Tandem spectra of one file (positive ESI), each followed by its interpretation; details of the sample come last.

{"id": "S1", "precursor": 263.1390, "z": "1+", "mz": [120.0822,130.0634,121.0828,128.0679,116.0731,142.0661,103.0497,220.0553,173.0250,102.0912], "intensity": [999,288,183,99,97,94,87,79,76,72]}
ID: C14H19N2O3+; most likely C14H18N2O3 as [M+H]+. No structure assigned. Class: Carboxylic acids and derivatives. Observed at 147 s.
Peaks:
- 102.0912 C5H12NO+
- 103.0497 C3H7N2O2+
- 120.0822 C8H10N+
- 142.0661 C10H8N+

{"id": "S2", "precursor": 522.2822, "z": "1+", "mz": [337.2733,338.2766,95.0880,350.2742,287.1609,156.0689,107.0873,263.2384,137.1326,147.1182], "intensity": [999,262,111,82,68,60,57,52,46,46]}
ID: The ion is C24H45NO9P+. Class: Glycerophospholipids. Observed at 337 s.
Peaks:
- 137.1326 C10H17+
- 147.1182 C11H15+
- 263.2384 C18H31O+
- 287.1609 C11H28O6P+
- 337.2733 C21H37O3+

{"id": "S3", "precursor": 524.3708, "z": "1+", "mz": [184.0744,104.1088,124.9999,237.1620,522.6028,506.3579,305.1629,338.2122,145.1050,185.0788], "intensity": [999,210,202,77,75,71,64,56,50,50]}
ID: [M+H]+ of LPC 18:0, C26H54NO7P (rule-based lipid annotation). Observed at 396 s.
Peaks:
- 124.9999 C2H6O4P+
- 184.0744 C5H15NO4P+
- 237.1620 C11H26O3P+
- 338.2122 C15H33NO5P+

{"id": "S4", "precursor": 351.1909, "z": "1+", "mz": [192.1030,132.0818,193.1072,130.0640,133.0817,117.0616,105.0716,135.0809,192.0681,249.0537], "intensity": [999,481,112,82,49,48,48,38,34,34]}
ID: C18H27N2O5+; most likely C18H26N2O5 as [M+H]+. No structure assigned. Class: Carboxylic acids and derivatives. Observed at 211 s.
Candidates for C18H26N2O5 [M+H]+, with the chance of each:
- CC(C)CC(NC(=O)C(Cc1ccccc1)NCCC(=O)O)C(=O)O: 0.37
- none of these: 0.63
Peaks:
- 132.0818 C9H10N+
- 192.1030 C11H14NO2+

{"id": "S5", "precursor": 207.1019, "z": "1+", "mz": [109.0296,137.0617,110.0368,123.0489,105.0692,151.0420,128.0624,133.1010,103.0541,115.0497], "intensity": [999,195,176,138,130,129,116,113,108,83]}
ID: The ion is C12H15O3+. Observed at 244 s.
Peaks:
- 103.0541 C8H7+
- 105.0692 C8H9+
- 109.0296 C6H5O2+ loss of C6H10O
- 110.0368 C6H6O2+•
- 128.0624 C10H8+•
- 133.1010 C10H13+ loss of C2H2O3

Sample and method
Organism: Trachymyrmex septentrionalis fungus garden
Mass spectrometer: maXis
Method: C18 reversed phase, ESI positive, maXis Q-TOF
Extract: dichloromethane:methanol 2:1
Material: fungus garden
Study: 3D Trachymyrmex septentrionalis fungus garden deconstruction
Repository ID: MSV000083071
